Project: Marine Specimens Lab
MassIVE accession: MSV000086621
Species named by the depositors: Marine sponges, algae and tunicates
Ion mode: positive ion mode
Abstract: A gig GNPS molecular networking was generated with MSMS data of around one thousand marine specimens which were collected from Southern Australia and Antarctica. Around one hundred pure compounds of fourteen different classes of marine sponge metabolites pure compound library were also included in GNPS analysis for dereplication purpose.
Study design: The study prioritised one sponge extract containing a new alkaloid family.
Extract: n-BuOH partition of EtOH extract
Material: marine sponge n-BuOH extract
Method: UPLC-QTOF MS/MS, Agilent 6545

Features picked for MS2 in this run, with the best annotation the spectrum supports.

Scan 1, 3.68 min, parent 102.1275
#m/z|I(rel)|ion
58.0654|999|C3H8N+ (loss of C3H8)
51.0232|594|
77.0402|137|
75.0236|92|
What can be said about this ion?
Likely formula C6H15N ([M+H]+, ion C6H16N+).
Chance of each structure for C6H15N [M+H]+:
  Triethylamine, CCN(CC)CC: 0.38
  1,3-Dimethylbutylamine, CC(C)CC(C)N: 0.11
  N,N-dimethylbutylamine, CCCCN(C)C: 0.08
  hexylamine, CCCCCCN: 0.07
  none of these: 0.36

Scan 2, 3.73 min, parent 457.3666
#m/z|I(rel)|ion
57.0690|999|C4H9+
95.0845|666|C7H11+
81.0681|654|
55.0539|451|C4H7+
69.0679|432|
67.0530|404|C5H7+
79.0552|371|C6H7+
93.0697|360|C7H9+
105.0672|320|
145.0986|313|
131.0842|303|C10H11+
71.0843|299|C5H11+
91.0523|295|
147.1155|291|C11H15+
85.0988|274|
121.0995|259|C9H13+
119.0848|257|C9H11+
83.0836|252|
55.0171|246|C3H3O+
157.0984|241|
171.1161|241|C13H15+
58.0626|238|
100.1104|207|
133.0998|206|C10H13+
135.1158|200|C10H15+
87.0439|178|C4H7O2+
144.1016|165|
147.0763|159|
Annotation?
Ion formula C30H49O3+; adduct and structure open.

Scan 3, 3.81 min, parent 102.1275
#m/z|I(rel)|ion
58.0646|999|C3H8N+ (loss of C3H8)
51.0239|365|
78.0446|185|
74.0180|81|
51.0498|32|
Which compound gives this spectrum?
Likely formula C6H15N ([M+H]+, ion C6H16N+). Class: Organonitrogen compounds.
Chance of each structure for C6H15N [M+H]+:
  Triethylamine, CCN(CC)CC: 0.38
  Dipropylamine, CCCNCCC: 0.10
  1,3-Dimethylbutylamine, CC(C)CC(C)N: 0.09
  N,N-dimethylbutylamine, CCCCN(C)C: 0.08
  none of these: 0.35

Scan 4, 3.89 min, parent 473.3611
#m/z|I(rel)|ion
95.0852|999|C7H11+
93.0695|886|C7H9+
67.0546|713|C5H7+
81.0691|705|C6H9+
79.0545|667|C6H7+
107.0849|562|C8H11+
55.0179|520|C3H3O+
85.1009|497|
87.0428|463|
55.0546|444|C4H7+
57.0698|345|C4H9+
119.0845|345|C9H11+
135.1158|326|C10H15+
123.1149|312|
69.0307|301|
83.0852|300|C6H11+
69.0695|298|C5H9+
121.0987|290|
83.0482|282|
105.0698|281|C8H9+
121.0640|279|C8H9O+
109.1001|250|C8H13+
133.1016|229|C10H13+
147.1175|195|C11H15+
125.0933|191|
107.0482|189|C7H7O+
82.0731|187|
91.0536|186|C7H7+
What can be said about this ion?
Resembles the [M+H]+ spectrum of Ergosterol peroxide (CC(C)C(C)C=CC(C)C1CCC2C1(C)CCC1C23C=CC2(CC(O)CCC12C)OO3, m/z 429.3363); the precursor differs by +C2H4O. Ion C30H49O4+, neutral C30H48O4. The scaffold is a hypothesis.

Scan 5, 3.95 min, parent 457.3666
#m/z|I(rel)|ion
67.0535|999|C5H7+
95.0834|682|
81.0688|672|C6H9+
105.0696|528|C8H9+
57.0694|466|C4H9+
69.0681|456|
91.0529|385|C7H7+
147.1147|383|
117.0689|364|C9H9+
133.0985|338|
145.0997|333|C11H13+
119.0841|322|C9H11+
79.0534|314|C6H7+
93.0680|313|
55.0541|297|C4H7+
157.1003|275|C12H13+
71.0856|260|C5H11+
107.0838|254|
129.0693|251|C10H9+
159.1144|243|
131.0841|227|C10H11+
135.1177|222|C10H15+
97.0988|205|
55.0195|181|
183.1101|178|
121.1003|164|C9H13+
87.0404|160|
85.0276|158|C4H5O2+
Best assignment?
Likely formula C30H48O3 ([M+H]+, ion C30H49O3+). Class: Prenol lipids.

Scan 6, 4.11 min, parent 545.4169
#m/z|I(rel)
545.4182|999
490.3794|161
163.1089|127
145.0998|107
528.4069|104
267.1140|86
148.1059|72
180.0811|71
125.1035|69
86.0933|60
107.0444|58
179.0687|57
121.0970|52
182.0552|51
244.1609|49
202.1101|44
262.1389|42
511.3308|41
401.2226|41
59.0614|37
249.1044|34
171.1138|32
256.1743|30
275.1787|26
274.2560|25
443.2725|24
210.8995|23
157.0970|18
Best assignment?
Unknown.

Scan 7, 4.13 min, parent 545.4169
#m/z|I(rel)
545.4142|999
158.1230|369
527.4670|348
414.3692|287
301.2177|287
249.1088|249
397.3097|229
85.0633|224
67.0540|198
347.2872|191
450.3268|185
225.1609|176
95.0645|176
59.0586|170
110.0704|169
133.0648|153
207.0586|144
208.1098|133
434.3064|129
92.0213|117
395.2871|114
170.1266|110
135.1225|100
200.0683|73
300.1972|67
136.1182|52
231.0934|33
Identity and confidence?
Unknown.

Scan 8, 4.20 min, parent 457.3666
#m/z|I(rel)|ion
69.0697|999|C5H9+
81.0701|824|C6H9+
107.0849|690|C8H11+
79.0525|627|
105.0695|611|C8H9+
55.0555|513|C4H7+
71.0481|509|C4H7O+
95.0848|504|C7H11+
93.0683|488|C7H9+
67.0533|478|C5H7+
119.0865|428|C9H11+
133.1011|427|C10H13+
131.0824|416|
55.0170|300|C3H3O+
145.1030|297|
87.0431|293|C4H7O2+
109.1001|263|C8H13+
171.1153|249|C13H15+
57.0331|245|C3H5O+
97.0641|240|C6H9O+
121.1042|239|
147.1131|232|
129.0706|219|C10H9+
125.1010|215|
157.0986|215|
85.1004|214|C6H13+
109.0615|211|
173.0930|174|
What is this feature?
Ion formula C30H49O3+; adduct and structure open.
